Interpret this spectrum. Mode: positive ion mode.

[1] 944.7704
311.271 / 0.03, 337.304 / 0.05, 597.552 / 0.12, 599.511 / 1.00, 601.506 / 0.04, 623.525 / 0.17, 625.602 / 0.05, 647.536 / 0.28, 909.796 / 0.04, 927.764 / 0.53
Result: The ion is C61H102NO6+. Class: Glycerolipids. tR 26.5 min.
Fragment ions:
  623.525 = C38H71O6+
  927.764 = C61H101NO5+•

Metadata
MS platform: LTQ Velos ETD
Run type: pooled QC
Method: LC-MS/MS lipidomics positive mode
Project: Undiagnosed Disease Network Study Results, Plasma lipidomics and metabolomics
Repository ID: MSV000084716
